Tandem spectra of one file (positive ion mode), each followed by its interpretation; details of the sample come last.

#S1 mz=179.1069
81.070:9[C6H9+ (loss of C5H6O2)] 88.022:9 93.070:9[C7H9+ (loss of C4H6O2)] 109.102:8[C8H13+ (loss of C3H2O2)] 111.968:15 116.972:20 123.081:21[C8H11O+ (loss of C3H4O)] 123.117:11[C9H15+ (loss of C2O2)] 129.979:7 135.117:24[C10H15+ (loss of CO2)] 137.096:18[C9H13O+ (loss of C2H2O)] 139.989:8 161.096:23[C11H13O+ (loss of H2O)] 179.107:100[precursor]
Assignment: Composition C11H15O2+; not identified further. Confidence 0.98. Elutes at 6.0 min.

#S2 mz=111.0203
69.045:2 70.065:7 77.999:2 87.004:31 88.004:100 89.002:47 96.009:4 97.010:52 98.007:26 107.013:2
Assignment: Unassigned. Elutes at 6.2 min.

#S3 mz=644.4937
87.044:7[C4H7O2+] 89.060:100[C4H9O2+] 90.063:5 91.888:5 131.070:3 133.086:69[C6H13O3+] 134.090:3 177.112:19[C8H17O4+] 221.139:3 256.740:3 345.997:3 380.651:3 459.280:7[C20H43O11+ (loss of C12H27N)] 480.880:3
Assignment: Likely formula C32H66O11 ([M+NH4]+, ion C32H70NO11+). Class: Organooxygen compounds. Confidence 0.88. Elutes at 5.9 min.
Ranked candidates for C32H66O11 [M+NH4]+: CCCCCCCCCCCCOCCOCCOCCOCCOCCOCCOCCOCCOCCOCCO: 37% | CC(C)CC(C)CC(CC(C)C)OCCOCCOCCOCCOCCOCCOCCOCCOCCOCCO: 6% | CCCCCCCCCCC(C)OCCOCCOCCOCCOCCOCCOCCOCCOCCOCCO (in silico): 4% | other: 53%

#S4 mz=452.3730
72.045:2 86.096:7[C5H12N+] 100.112:2 118.050:11 128.107:45[C7H14NO+] 129.111:2 146.118:11 152.071:3 174.113:100[C8H16NO3+] 175.116:9 357.279:11 358.283:3 452.373:2[precursor]
Assignment: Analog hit: FA 19:1 amide of leucine | [M+H]+ | delta +42.0106 | +C2H2O. That gives C27H49NO4 ([M+H]+). The formula is firmer than the structure. Elutes at 5.7 min.

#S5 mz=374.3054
69.070:12[C5H9+] 81.070:11[C6H9+] 90.977:15 95.086:10[C7H11+] 97.065:16[C6H9O+] 99.044:10[C5H7O2+] 108.081:12[C7H10N+] 109.101:8[C8H13+] 113.060:9[C6H9O2+] 121.101:8[C9H13+] 152.071:100[C8H10NO2+] 153.074:10 169.086:8 374.305:100[precursor]
Assignment: Composition C24H40NO2+; not identified further. Confidence 0.98. Elutes at 7.1 min.

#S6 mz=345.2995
57.070:62[C4H9+] 67.055:35[C5H7+] 69.070:77[C5H9+] 71.086:58[C5H11+] 81.070:100[C6H9+] 83.086:76[C6H11+] 95.086:83[C7H11+] 97.101:76[C7H13+] 109.101:54[C8H13+] 123.117:32[C9H15+] 133.101:32[C10H13+] 165.091:64 245.226:46[C18H29+ (loss of C2H12O4)] 263.237:38[C18H31O+ (loss of C2H10O3)]
Assignment: Likely formula C20H40O4 ([M+H]+, ion C20H41O4+). Confidence 0.96. Elutes at 6.1 min.

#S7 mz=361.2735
67.055:45[C5H7+] 69.070:19[C5H9+] 79.054:17[C6H7+] 81.034:82[C5H5O+] 81.070:42[C6H9+] 90.977:95 91.054:17[C7H7+] 95.049:100[C6H7O+] 95.086:44[C7H11+] 107.049:25[C7H7O+] 109.101:24[C8H13+] 121.101:23[C9H13+] 158.964:47 226.952:22
Assignment: Composition C23H37O3+; not identified further. Confidence 0.97. Elutes at 6.5 min.

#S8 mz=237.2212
57.070:100[C4H9+ (loss of C12H20O)] 69.070:55[C5H9+ (loss of C11H20O)] 81.070:72[C6H9+ (loss of C10H20O)] 83.086:49[C6H11+ (loss of C10H18O)] 89.060:43 95.086:57[C7H11+ (loss of C9H18O)] 109.101:65[C8H13+ (loss of C8H16O)] 121.101:58[C9H13+ (loss of C7H16O)] 123.081:80[C8H11O+ (loss of C8H18)] 135.117:50[C10H15+ (loss of C6H14O)] 146.060:54 147.068:41 219.211:39[C16H27+ (loss of H2O)] 237.221:49[precursor]
Assignment: Composition C16H29O+; not identified further. Confidence 0.99. Elutes at 5.4 min.

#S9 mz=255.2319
57.070:94[C4H9+ (loss of C12H22O2)] 69.070:100[C5H9+ (loss of C11H22O2)] 71.086:58[C5H11+ (loss of C11H20O2)] 81.070:51[C6H9+ (loss of C10H22O2)] 83.086:59[C6H11+ (loss of C10H20O2)] 95.086:71[C7H11+ (loss of C9H20O2)] 97.065:47[C6H9O+ (loss of C10H22O)] 97.101:65[C7H13+ (loss of C9H18O2)] 109.102:39[C8H13+ (loss of C8H18O2)] 121.102:48[C9H13+ (loss of C7H18O2)] 135.117:75[C10H15+ (loss of C6H16O2)] 137.096:44[C9H13O+ (loss of C7H18O)] 149.133:46 219.211:59[C16H27+ (loss of 2 H2O)]
Assignment: Composition C16H31O2+; not identified further. Class: Fatty Acyls. Confidence 1.00. Elutes at 6.5 min.

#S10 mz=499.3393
81.070:3[C6H9+] 90.977:4 91.888:3 95.086:3[C7H11+] 109.102:4[C8H13+] 124.039:5 130.973:4 158.964:4 226.951:5 481.329:20[C29H46NaO4+ (loss of H2O)] 499.339:100[precursor]
Assignment: Likely formula C29H48O5 ([M+Na]+, ion C29H48NaO5+). Class: Prenol lipids. Confidence 0.90. Elutes at 5.9 min.
Ranked candidates for C29H48O5 [M+Na]+: CC1=C(C)C(=O)C(CCC(C)(O)CCCC(C)CCCC(C)CCCC(C)C(=O)O)=C(C)C1=O: 28% | Cc1c(C)c2c(c(C)c1O)CCC(C)(CCCC(C)CCCC(C)(O)CCCC(C)C(=O)O)O2 (in silico): 11% | other: 61%

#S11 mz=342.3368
57.070:2 69.070:11[C5H9+] 71.086:2 86.097:15[C5H12N+] 104.107:100[C5H14NO+] 105.110:6 342.337:15[precursor]
Assignment: Likely formula C21H43NO2 ([M+H]+, ion C21H44NO2+). Confidence 0.95. Elutes at 6.7 min.
Ranked candidates for C21H43NO2 [M+H]+: N-[(2R)-1-hydroxy-3-methylbutan-2-yl]hexadecanamide, CCCCCCCCCCCCCCCC(=O)NC(CO)C(C)C: 30% | other: 70%

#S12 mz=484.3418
95.086:20[C7H11+] 107.086:18[C8H11+] 110.060:100[C6H8NO+] 161.132:19[C12H17+] 162.091:22 192.102:28[C11H14NO2+] 208.097:21 215.180:18[C16H23+] 229.159:20[C16H21O+] 321.258:36[C24H33+ (loss of C6H13NO4)] 339.268:84[C24H35O+ (loss of C6H11NO3)] 340.271:20 448.321:73[C30H42NO2+ (loss of 2 H2O)] 449.324:20
Assignment: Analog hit: Phe-DCA | CC(CCC(=O)NC(Cc1ccccc1)C(=O)O)C1CCC2C3CCC4CC(O)CCC4(C)C3CC(O)C12C | [M+H]+ | delta -56.0262 | -C3H4O. Ion C30H46NO4+, neutral C30H45NO4. The scaffold is a hypothesis. Elutes at 5.5 min.

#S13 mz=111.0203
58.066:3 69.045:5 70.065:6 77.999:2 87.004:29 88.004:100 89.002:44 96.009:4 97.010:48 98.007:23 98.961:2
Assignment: No annotation. Elutes at 6.4 min.

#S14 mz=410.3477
57.034:54[C3H5O+] 69.070:19[C5H9+] 71.086:16[C5H11+] 75.044:100[C3H7O2+] 81.070:14[C6H9+] 83.086:17[C6H11+] 97.101:17[C7H13+] 110.082:14 114.091:19 132.066:24 149.096:60[C10H13O+] 175.112:24[C12H15O+] 189.128:80[C13H17O+] 301.274:26[C18H37O3+ (loss of C3H11NO3)]
Assignment: Composition C21H48NO6+; not identified further. Confidence 0.96. Elutes at 5.5 min.

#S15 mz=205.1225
73.065:4[C4H9O+ (loss of C9H8O)] 113.964:3 115.964:10 116.053:2 124.087:3 149.096:10[C10H13O+ (loss of C3H4O)] 159.117:4[C12H15+ (loss of CH2O2)] 163.098:3 165.113:5 177.128:5[C12H17O+ (loss of CO)] 187.112:10[C13H15O+ (loss of H2O)] 190.099:13[C12H14O2+•] 191.143:4 205.123:100[precursor]
Assignment: Composition C13H17O2+; not identified further. Confidence 0.99. Elutes at 6.8 min.

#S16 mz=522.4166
81.070:5[C6H9+] 91.889:6 95.086:6[C7H11+] 107.086:5[C8H11+] 109.102:5[C8H13+] 149.097:4[C10H13O+] 165.091:100[C10H13O2+] 166.094:10 177.091:6[C11H13O2+] 205.122:11[C13H17O2+] 387.249:5 423.327:5[C29H43O2+ (loss of C2H13NO3)] 441.337:14[C29H45O3+ (loss of C2H11NO2)] 459.347:14[C29H47O4+ (loss of C2H9NO)]
Assignment: Likely formula C31H52O5 ([M+NH4]+, ion C31H56NO5+). Class: Prenol lipids. Confidence 0.92. Elutes at 6.6 min.

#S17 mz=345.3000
69.070:57[C5H9+] 81.070:63[C6H9+] 83.086:63[C6H11+] 95.086:58[C7H11+] 97.101:54[C7H13+] 109.101:50[C8H13+] 111.117:29[C8H15+] 121.101:34[C9H13+] 133.101:30[C10H13+] 147.117:31[C11H15+ (loss of C9H26O4)] 149.133:35[C11H17+ (loss of C9H24O4)] 161.132:28[C12H17+ (loss of C8H24O4)] 245.226:100[C18H29+ (loss of C2H12O4)] 263.237:94[C18H31O+ (loss of C2H10O3)]
Assignment: Likely formula C20H40O4 ([M+H]+, ion C20H41O4+). Confidence 0.99. Elutes at 5.6 min.
Ranked candidates for C20H40O4 [M+H]+: ethyl 10,18-dihydroxyoctadecanoate, CCOC(=O)CCCCCCCCC(O)CCCCCCCCO: 9% | ethyl 9,18-dihydroxyoctadecanoate, CCOC(=O)CCCCCCCC(O)CCCCCCCCCO: 7% | other: 84%

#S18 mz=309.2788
57.070:41[C4H9+] 67.055:45[C5H7+] 69.070:99[C5H9+] 81.070:100[C6H9+] 83.086:90[C6H11+] 93.070:46[C7H9+] 95.086:100[C7H11+] 97.101:76[C7H13+] 109.101:75[C8H13+] 121.101:49[C9H13+ (loss of C11H24O2)] 123.117:41[C9H15+ (loss of C11H22O2)] 184.889:47 245.226:82[C18H29+ (loss of C2H8O2)] 263.237:64[C18H31O+ (loss of C2H6O)]
Assignment: Composition C20H37O2+; not identified further. Class: Fatty Acyls. Confidence 1.00. Elutes at 6.7 min.

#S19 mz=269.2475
69.070:73[C5H9+] 81.070:32[C6H9+ (loss of C11H24O2)] 83.086:31[C6H11+ (loss of C11H22O2)] 95.086:38[C7H11+ (loss of C10H22O2)] 97.101:26[C7H13+ (loss of C10H20O2)] 107.086:18[C8H11+ (loss of C9H22O2)] 109.101:100[C8H13+ (loss of C9H20O2)] 111.117:17[C8H15+ (loss of C9H18O2)] 123.117:66[C9H15+ (loss of C8H18O2)] 135.117:20[C10H15+ (loss of C7H18O2)] 137.133:33[C10H17+ (loss of C7H16O2)] 149.133:23 163.148:18 191.180:17[C14H23+ (loss of C3H10O2)]
Assignment: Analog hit: FA 16:1 | [M+H]+ | delta +14.0157 | +CH2. Formula C17H32O2, [M+H]+. Probably one more CH2 (methylated form or homolog); the site is not known. Treat the relationship as a lead only. Elutes at 5.7 min.

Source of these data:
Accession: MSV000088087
